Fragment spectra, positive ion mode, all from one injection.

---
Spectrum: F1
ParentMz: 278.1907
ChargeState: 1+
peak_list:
  - {x: 91.0548, relInt: 323, label: "C7H7+"}
  - {x: 105.0704, relInt: 292, label: "C8H9+"}
  - {x: 117.0703, relInt: 277, label: "C9H9+"}
  - {x: 178.0779, relInt: 196, label: "C14H10+•"}
  - {x: 191.0857, relInt: 374, label: "C15H11+ (loss of C5H13N)"}
  - {x: 203.0856, relInt: 210}
  - {x: 218.1092, relInt: 168, label: "C17H14+•"}
  - {x: 233.1331, relInt: 447, label: "C18H17+ (loss of C2H7N)"}
  - {x: 238.0636, relInt: 184}
  - {x: 278.1907, relInt: 999, label: "C20H24N+ (precursor)"}
-> Composition C20H24N+; not identified further. Likely class: Dibenzocycloheptenes.

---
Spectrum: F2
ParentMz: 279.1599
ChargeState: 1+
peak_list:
  - {x: 95.0865, relInt: 67, label: "C7H11+"}
  - {x: 100.1125, relInt: 164}
  - {x: 105.0712, relInt: 54, label: "C8H9+"}
  - {x: 119.0870, relInt: 91}
  - {x: 121.0290, relInt: 90, label: "C7H5O2+"}
  - {x: 121.1021, relInt: 56, label: "C9H13+"}
  - {x: 133.1028, relInt: 39}
  - {x: 149.0243, relInt: 999, label: "C8H5O3+"}
  - {x: 150.0278, relInt: 99}
  - {x: 163.0401, relInt: 114, label: "C9H7O3+"}
-> Ion C16H23O4+, likely [M+H]+ of C16H22O4; structure open.
Structure candidates for C16H22O4 [M+H]+, most likely first: Dibutyl phthalate, CCCCOC(=O)c1ccccc1C(=O)OCCCC: 26%; Octyl hydrogen phthalate, CCCCCCCCOC(=O)c1ccccc1C(=O)O: 10%; Butyl isobutyl phthalate, CCCCOC(=O)c1ccccc1C(=O)OCC(C)C: 8%; Diisobutyl phthalate, CC(C)COC(=O)c1ccccc1C(=O)OCC(C)C: 5%; other: 51%

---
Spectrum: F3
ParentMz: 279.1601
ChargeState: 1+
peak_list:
  - {x: 91.0548, relInt: 703, label: "C7H7+"}
  - {x: 105.0704, relInt: 999, label: "C8H9+"}
  - {x: 129.0706, relInt: 541, label: "C10H9+"}
  - {x: 155.0842, relInt: 528}
  - {x: 167.0871, relInt: 556, label: "C13H11+"}
  - {x: 179.0872, relInt: 674, label: "C14H11+"}
  - {x: 189.0908, relInt: 747, label: "C12H13O2+ (loss of C4H10O2)"}
  - {x: 193.1013, relInt: 579, label: "C15H13+ (loss of CH10O4)"}
  - {x: 203.0997, relInt: 666}
  - {x: 215.1073, relInt: 799, label: "C14H15O2+ (loss of C2H8O2)"}
-> Composition C16H23O4+; not identified further.

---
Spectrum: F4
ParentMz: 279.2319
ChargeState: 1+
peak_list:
  - {x: 81.0706, relInt: 799, label: "C6H9+"}
  - {x: 91.0555, relInt: 539, label: "C7H7+"}
  - {x: 93.0703, relInt: 580, label: "C7H9+"}
  - {x: 95.0863, relInt: 999, label: "C7H11+"}
  - {x: 109.1021, relInt: 823, label: "C8H13+"}
  - {x: 133.1013, relInt: 655, label: "C10H13+"}
  - {x: 135.1169, relInt: 670, label: "C10H15+"}
  - {x: 147.1169, relInt: 550, label: "C11H15+"}
  - {x: 157.1012, relInt: 488}
  - {x: 279.2324, relInt: 799, label: "C18H31O2+ (precursor)"}
-> Composition C18H31O2+; not identified further.

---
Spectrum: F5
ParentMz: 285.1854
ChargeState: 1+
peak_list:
  - {x: 143.0858, relInt: 582, label: "C11H11+"}
  - {x: 157.1008, relInt: 411, label: "C12H13+"}
  - {x: 159.1173, relInt: 548, label: "C12H15+"}
  - {x: 169.1019, relInt: 383, label: "C13H13+"}
  - {x: 173.1328, relInt: 790, label: "C13H17+"}
  - {x: 199.1486, relInt: 999, label: "C15H19+ (loss of C4H6O2)"}
  - {x: 215.1801, relInt: 400, label: "C16H23+ (loss of C3H2O2)"}
  - {x: 225.1643, relInt: 967, label: "C17H21+ (loss of C2H4O2)"}
  - {x: 249.1644, relInt: 848, label: "C19H21+ (loss of 2 H2O)"}
  - {x: 267.1748, relInt: 856, label: "C19H23O+ (loss of H2O)"}
-> Composition C19H25O2+; not identified further.
Structure candidates for C19H28O4 [M+H-2H2O]+, most likely first: Monacolin J, CC1C=C2C=CC(C)C(CCC3CC(O)CC(=O)O3)C2C(O)C1: 23%; other: 77%
